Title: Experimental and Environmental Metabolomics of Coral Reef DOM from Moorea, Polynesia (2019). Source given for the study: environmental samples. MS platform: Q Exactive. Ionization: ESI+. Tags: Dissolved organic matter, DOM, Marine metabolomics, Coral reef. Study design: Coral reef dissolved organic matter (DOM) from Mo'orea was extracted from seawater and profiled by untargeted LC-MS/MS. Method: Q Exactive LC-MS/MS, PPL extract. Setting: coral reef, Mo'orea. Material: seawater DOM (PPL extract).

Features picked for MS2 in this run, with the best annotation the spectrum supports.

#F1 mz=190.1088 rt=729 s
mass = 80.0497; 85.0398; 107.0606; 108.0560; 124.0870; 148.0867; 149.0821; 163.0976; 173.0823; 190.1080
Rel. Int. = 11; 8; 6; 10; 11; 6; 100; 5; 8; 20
label = C5H6N+ (C4H6N4 lost); -; C6H7N2+ (C3H5N3 lost); C5H6N3+ (C4H6N2 lost); C6H10N3+ (C3H2N2 lost); C8H10N3+ (CH2N2 lost); C7H9N4+ (C2H3N lost); C8H11N4+ (HCN lost); C9H9N4+ (NH3 lost); precursor
Call: The ion is C9H12N5+. Estimated probability 0.99.

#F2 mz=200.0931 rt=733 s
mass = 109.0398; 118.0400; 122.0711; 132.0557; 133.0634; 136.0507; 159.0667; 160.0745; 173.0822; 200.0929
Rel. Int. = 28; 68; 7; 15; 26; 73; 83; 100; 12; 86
label = -; C6H4N3+ (C4H6N2 lost); C6H8N3+ (C4H2N2 lost); C7H6N3+ (C3H4N2 lost); C7H7N3+•; -; C8H7N4+ (C2H3N lost); C8H8N4+•; C9H9N4+ (HCN lost); precursor
Call: The ion is C10H10N5+. Estimated probability 0.93.

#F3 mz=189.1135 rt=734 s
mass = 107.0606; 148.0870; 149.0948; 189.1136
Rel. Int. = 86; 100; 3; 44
label = C6H7N2+ (C4H6N2 lost); C8H10N3+ (C2H3N lost); -; precursor
Call: The ion is C10H13N4+. Estimated probability 0.99.

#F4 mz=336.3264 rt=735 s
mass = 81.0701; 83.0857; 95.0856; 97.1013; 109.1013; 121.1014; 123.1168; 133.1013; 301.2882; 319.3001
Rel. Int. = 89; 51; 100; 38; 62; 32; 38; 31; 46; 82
label = C6H9+; C6H11+; C7H11+; C7H13+; C8H13+; C9H13+; C9H15+; C10H13+; -; C22H39O+ (NH3 lost)
Call: Ion C22H42NO+, likely [M+H]+ of C22H41NO; structure open. Estimated probability 0.95.

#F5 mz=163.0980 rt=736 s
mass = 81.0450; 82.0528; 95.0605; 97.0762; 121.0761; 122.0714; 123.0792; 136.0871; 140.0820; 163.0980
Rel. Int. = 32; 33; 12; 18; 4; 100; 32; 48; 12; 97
label = C4H5N2+ (C4H6N2 lost); -; C5H7N2+ (C3H4N2 lost); C5H9N2+ (C3H2N2 lost); C7H9N2+ (CH2N2 lost); C6H8N3+ (C2H3N lost); C6H9N3+•; C7H10N3+ (HCN lost); -; precursor
Call: The ion is C8H11N4+. Estimated probability 1.00.

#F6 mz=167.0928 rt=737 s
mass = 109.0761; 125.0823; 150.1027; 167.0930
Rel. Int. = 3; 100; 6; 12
label = -; C5H9N4+ (C2H2O lost); -; precursor
Call: Ion C7H11N4O+, likely [M+H]+ of C7H10N4O; structure open. Class: Organonitrogen compounds. Estimated probability 0.95.
Chance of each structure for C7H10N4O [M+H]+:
- CC(=O)Nc1nc(C)nc(C)n1 (in silico) 6%
- CC(=O)Nc1nnc(C)c(C)n1 (in silico) 5%
- N-[6-(methylamino)pyrimidin-4-yl]acetamide, CNc1cc(NC(C)=O)ncn1 4%
- not listed 85%

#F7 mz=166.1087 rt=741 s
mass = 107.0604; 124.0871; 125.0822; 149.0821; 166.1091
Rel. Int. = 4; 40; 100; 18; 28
label = -; C6H10N3+ (CH2N2 lost); C5H9N4+ (C2H3N lost); C7H9N4+ (NH3 lost); precursor
Call: The ion is C7H12N5+. Estimated probability 1.00.

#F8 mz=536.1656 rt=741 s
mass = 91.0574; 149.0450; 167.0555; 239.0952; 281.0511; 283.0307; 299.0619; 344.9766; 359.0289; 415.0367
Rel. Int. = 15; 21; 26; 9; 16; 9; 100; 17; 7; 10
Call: Not annotated.

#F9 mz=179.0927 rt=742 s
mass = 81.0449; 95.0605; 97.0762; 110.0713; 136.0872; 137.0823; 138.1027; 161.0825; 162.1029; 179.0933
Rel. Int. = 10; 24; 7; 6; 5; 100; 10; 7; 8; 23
label = C4H5N2+ (C4H6N2O lost); C5H7N2+ (C3H4N2O lost); C5H9N2+ (C3H2N2O lost); C5H8N3+ (C3H3NO lost); C7H10N3+ (HNCO lost); C6H9N4+ (C2H2O lost); -; C8H9N4+ (H2O lost); -; precursor
Call: The ion is C8H11N4O+. Estimated probability 0.96.

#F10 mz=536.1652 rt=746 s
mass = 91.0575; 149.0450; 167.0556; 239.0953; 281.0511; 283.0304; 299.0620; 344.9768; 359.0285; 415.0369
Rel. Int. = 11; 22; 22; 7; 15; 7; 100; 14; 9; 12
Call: Not annotated.

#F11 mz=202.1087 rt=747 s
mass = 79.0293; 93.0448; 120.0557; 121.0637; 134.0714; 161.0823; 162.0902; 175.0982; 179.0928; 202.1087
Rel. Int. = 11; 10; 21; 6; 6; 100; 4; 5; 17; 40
label = C4H3N2+ (C6H9N3 lost); C5H5N2+ (C5H7N3 lost); C6H6N3+ (C4H6N2 lost); -; C7H8N3+ (C3H4N2 lost); C8H9N4+ (C2H3N lost); -; C9H11N4+ (HCN lost); -; precursor
Call: The ion is C10H12N5+. Estimated probability 0.99.

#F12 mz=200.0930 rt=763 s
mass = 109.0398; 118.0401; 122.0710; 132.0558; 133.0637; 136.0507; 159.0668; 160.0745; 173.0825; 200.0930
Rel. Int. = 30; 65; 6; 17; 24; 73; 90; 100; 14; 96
label = -; C6H4N3+ (C4H6N2 lost); C6H8N3+ (C4H2N2 lost); C7H6N3+ (C3H4N2 lost); C7H7N3+•; -; C8H7N4+ (C2H3N lost); C8H8N4+•; C9H9N4+ (HCN lost); precursor
Call: The ion is C10H10N5+. Estimated probability 0.93.

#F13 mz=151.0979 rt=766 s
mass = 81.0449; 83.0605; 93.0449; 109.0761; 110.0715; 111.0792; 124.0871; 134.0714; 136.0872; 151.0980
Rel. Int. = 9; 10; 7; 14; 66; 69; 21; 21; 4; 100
label = C4H5N2+ (C3H6N2 lost); C4H7N2+ (C3H4N2 lost); C5H5N2+ (C2H6N2 lost); C6H9N2+ (CH2N2 lost); C5H8N3+ (C2H3N lost); -; C6H10N3+ (HCN lost); C7H8N3+ (NH3 lost); -; precursor
Call: The ion is C7H11N4+. Estimated probability 0.99.

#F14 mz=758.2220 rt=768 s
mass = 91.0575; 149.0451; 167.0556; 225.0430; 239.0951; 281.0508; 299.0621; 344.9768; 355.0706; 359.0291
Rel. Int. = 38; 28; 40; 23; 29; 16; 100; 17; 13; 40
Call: No confident match or formula.

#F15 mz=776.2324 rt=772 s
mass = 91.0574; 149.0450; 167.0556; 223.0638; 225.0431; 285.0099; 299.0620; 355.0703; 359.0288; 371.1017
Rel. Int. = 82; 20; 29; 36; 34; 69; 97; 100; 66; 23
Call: No confident match or formula.

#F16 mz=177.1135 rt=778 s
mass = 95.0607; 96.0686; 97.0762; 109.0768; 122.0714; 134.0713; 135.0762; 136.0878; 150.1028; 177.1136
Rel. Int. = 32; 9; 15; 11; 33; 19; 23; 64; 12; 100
label = C5H7N2+ (C4H6N2 lost); -; C5H9N2+ (C4H4N2 lost); C6H9N2+ (C3H4N2 lost); C6H8N3+ (C3H5N lost); C7H8N3+ (C2H5N lost); -; C7H10N3+ (C2H3N lost); C8H12N3+ (HCN lost); precursor
Call: The ion is C9H13N4+. Estimated probability 1.00.

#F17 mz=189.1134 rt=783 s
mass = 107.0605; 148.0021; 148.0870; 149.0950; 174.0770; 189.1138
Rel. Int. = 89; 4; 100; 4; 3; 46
label = C6H7N2+ (C4H6N2 lost); -; C8H10N3+ (C2H3N lost); -; -; precursor
Call: The ion is C10H13N4+. Estimated probability 0.99.

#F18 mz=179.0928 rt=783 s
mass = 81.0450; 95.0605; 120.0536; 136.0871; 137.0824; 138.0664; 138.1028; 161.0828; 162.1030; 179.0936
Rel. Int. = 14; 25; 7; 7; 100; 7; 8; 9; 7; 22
label = C4H5N2+ (C4H6N2O lost); C5H7N2+ (C3H4N2O lost); -; C7H10N3+ (HNCO lost); C6H9N4+ (C2H2O lost); C6H8N3O+ (C2H3N lost); -; C8H9N4+ (H2O lost); -; precursor
Call: The ion is C8H11N4O+. Estimated probability 0.96.

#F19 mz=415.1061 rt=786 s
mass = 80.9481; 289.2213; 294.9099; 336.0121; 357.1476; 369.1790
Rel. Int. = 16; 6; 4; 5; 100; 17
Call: No annotation.

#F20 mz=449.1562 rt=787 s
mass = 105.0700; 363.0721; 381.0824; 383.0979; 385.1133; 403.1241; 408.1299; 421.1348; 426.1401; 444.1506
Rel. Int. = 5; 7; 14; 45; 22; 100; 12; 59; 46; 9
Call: Not annotated.

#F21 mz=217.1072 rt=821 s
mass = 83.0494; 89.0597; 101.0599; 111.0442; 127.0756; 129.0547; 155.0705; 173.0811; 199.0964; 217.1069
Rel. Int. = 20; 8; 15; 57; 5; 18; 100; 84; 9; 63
label = C5H7O+ (C5H10O4 lost); C4H9O2+ (C6H8O3 lost); C5H9O2+ (C5H8O3 lost); C6H7O2+ (C4H10O3 lost); C7H11O2+ (C3H6O3 lost); C6H9O3+ (C4H8O2 lost); C8H11O3+ (C2H6O2 lost); C8H13O4+ (C2H4O lost); C10H15O4+ (H2O lost); precursor
Call: The ion is C10H17O5+. Estimated probability 0.99.

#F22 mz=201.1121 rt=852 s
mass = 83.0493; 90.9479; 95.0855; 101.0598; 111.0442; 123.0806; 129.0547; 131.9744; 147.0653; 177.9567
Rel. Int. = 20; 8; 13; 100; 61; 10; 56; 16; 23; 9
label = C5H7O+ (C5H10O3 lost); -; C7H11+ (C3H6O4 lost); C5H9O2+ (C5H8O2 lost); C6H7O2+ (C4H10O2 lost); C8H11O+ (C2H6O3 lost); C6H9O3+ (C4H8O lost); -; C6H11O4+ (C4H6 lost); -
Call: The ion is C10H17O4+. Possibly formed in the source. Estimated probability 1.00.
